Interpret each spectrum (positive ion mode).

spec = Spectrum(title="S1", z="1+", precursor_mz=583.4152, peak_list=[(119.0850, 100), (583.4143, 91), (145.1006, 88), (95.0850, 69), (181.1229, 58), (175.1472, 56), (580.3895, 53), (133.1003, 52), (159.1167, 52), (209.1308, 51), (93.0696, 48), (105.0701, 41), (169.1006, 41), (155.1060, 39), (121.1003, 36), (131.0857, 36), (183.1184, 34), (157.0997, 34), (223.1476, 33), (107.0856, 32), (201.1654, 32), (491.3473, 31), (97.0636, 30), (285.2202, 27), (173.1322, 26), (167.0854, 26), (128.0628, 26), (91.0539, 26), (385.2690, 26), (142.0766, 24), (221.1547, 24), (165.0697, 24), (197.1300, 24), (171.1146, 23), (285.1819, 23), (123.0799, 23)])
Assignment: Ion formula C40H55O3+; adduct and structure open. Another ion of the same compound would help confirm this. Retention 393 s.
Peak formulas, by exact mass: 91.0539 C7H7+; 93.0696 C7H9+; 95.0850 C7H11+; 97.0636 C6H9O+; 105.0701 C8H9+; 107.0856 C8H11+; 119.0850 C9H11+; 121.1003 C9H13+; 123.0799 C8H11O+; 128.0628 C10H8+•; 131.0857 C10H11+; 133.1003 C10H13+; 142.0766 C11H10+•; 145.1006 C11H13+; 155.1060 C9H15O2+; 157.0997 C12H13+; 159.1167 C12H15+; 165.0697 C13H9+; 167.0854 C13H11+; 169.1006 C13H13+; 173.1322 C13H17+; 175.1472 C13H19+; 181.1229 C11H17O2+; 209.1308 C16H17+; 223.1476 C17H19+; 285.2202 C20H29O+; 583.4143 C40H55O3+ precursor

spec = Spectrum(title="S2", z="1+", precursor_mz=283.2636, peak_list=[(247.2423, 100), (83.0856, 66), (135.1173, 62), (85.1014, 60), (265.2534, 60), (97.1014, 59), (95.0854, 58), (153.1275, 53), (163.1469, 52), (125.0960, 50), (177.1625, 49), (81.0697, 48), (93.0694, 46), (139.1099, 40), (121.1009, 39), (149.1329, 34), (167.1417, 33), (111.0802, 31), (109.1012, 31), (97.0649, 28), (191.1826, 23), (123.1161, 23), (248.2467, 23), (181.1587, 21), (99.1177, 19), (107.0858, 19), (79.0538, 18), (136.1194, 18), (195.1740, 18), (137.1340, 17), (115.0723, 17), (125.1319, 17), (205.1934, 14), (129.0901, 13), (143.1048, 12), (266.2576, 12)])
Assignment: Ion formula C18H35O2+; adduct and structure open. Retention 399 s.
Peak formulas, by exact mass: 79.0538 C6H7+; 81.0697 C6H9+; 83.0856 C6H11+; 85.1014 C6H13+; 93.0694 C7H9+; 95.0854 C7H11+; 97.0649 C6H9O+; 97.1014 C7H13+; 99.1177 C7H15+; 107.0858 C8H11+; 109.1012 C8H13+; 111.0802 C7H11O+; 121.1009 C9H13+; 123.1161 C9H15+; 125.0960 C8H13O+; 125.1319 C9H17+; 129.0901 C7H13O2+; 135.1173 C10H15+; 149.1329 C11H17+; 153.1275 C10H17O+; 167.1417 C11H19O+; 181.1587 C12H21O+; 195.1740 C13H23O+ (C5H12O lost); 205.1934 C15H25+ (C3H10O2 lost); 247.2423 C18H31+ (2 H2O lost); 265.2534 C18H33O+ (H2O lost)

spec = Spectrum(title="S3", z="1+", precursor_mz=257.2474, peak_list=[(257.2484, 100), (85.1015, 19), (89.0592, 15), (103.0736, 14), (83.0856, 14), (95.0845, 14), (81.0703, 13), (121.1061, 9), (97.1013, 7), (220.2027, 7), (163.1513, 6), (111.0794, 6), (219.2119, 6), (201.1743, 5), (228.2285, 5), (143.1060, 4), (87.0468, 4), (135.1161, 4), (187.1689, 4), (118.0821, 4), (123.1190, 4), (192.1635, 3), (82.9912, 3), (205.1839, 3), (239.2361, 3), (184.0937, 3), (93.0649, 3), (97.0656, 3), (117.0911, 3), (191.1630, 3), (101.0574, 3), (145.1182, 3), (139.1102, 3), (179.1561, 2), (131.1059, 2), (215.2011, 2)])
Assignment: Ion formula C16H33O2+; adduct and structure open. Likely class: Fatty Acyls. Retention 392 s.
Peak formulas, by exact mass: 81.0703 C6H9+; 83.0856 C6H11+; 85.1015 C6H13+; 95.0845 C7H11+; 97.0656 C6H9O+; 97.1013 C7H13+; 111.0794 C7H11O+; 117.0911 C6H13O2+; 131.1059 C7H15O2+; 135.1161 C10H15+; 143.1060 C8H15O2+; 187.1689 C11H23O2+ (C5H10 lost); 215.2011 C13H27O2+ (C3H6 lost); 239.2361 C16H31O+ (H2O lost); 257.2484 C16H33O2+ precursor
Structure candidates for C16H32O2 [M+H]+, most likely first: 0.25 Methyl pentadecanoate, CCCCCCCCCCCCCCC(=O)OC; 0.04 Palmitic acid, CCCCCCCCCCCCCCCC(=O)O; 0.71 other

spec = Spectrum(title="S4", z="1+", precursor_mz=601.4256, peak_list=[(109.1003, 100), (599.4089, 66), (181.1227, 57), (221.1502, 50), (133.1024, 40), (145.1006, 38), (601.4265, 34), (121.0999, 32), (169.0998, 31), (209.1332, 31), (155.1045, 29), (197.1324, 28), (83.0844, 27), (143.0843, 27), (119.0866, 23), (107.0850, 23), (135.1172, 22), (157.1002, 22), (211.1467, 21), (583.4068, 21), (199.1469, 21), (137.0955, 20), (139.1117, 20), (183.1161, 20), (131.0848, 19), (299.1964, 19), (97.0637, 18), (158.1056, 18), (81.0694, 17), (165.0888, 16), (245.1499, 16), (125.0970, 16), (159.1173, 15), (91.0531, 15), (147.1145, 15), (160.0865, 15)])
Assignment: Ion formula C40H57O4+; adduct and structure open. Likely class: Prenol lipids. Retention 388 s.
Peak formulas, by exact mass: 81.0694 C6H9+; 83.0844 C6H11+; 91.0531 C7H7+; 97.0637 C6H9O+; 107.0850 C8H11+; 109.1003 C8H13+; 121.0999 C9H13+; 131.0848 C10H11+; 135.1172 C10H15+; 137.0955 C9H13O+; 139.1117 C9H15O+; 143.0843 C11H11+; 145.1006 C11H13+; 157.1002 C12H13+; 159.1173 C12H15+; 169.0998 C13H13+; 181.1227 C11H17O2+; 183.1161 C14H15+; 197.1324 C15H17+; 199.1469 C15H19+; 209.1332 C16H17+; 211.1467 C16H19+; 601.4265 C40H57O4+ precursor

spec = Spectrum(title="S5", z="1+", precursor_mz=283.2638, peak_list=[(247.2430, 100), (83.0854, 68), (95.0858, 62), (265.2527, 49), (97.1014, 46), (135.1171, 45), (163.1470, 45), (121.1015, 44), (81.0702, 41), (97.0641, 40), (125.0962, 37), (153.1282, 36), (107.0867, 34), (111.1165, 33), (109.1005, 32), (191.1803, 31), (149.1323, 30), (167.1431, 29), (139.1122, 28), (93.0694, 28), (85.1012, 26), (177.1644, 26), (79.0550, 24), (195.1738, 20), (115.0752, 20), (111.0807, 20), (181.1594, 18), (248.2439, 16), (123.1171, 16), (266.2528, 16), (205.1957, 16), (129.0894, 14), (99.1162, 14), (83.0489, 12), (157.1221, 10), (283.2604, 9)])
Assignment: Ion formula C18H35O2+; adduct and structure open. Retention 398 s.
Peak formulas, by exact mass: 79.0550 C6H7+; 81.0702 C6H9+; 83.0489 C5H7O+; 83.0854 C6H11+; 85.1012 C6H13+; 93.0694 C7H9+; 95.0858 C7H11+; 97.0641 C6H9O+; 97.1014 C7H13+; 99.1162 C7H15+; 109.1005 C8H13+; 111.0807 C7H11O+; 111.1165 C8H15+; 115.0752 C6H11O2+; 121.1015 C9H13+; 123.1171 C9H15+; 125.0962 C8H13O+; 135.1171 C10H15+; 139.1122 C9H15O+; 149.1323 C11H17+; 153.1282 C10H17O+; 157.1221 C9H17O2+; 167.1431 C11H19O+; 181.1594 C12H21O+; 195.1738 C13H23O+ (C5H12O lost); 205.1957 C15H25+ (C3H10O2 lost); 247.2430 C18H31+ (2 H2O lost); 265.2527 C18H33O+ (H2O lost); 283.2604 C18H35O2+ precursor

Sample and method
Organism: Homo sapiens
Acquired on: maXis
Extract: 90% ethanol
Material: feces (swab extract)
Project: AMG 500 09202016
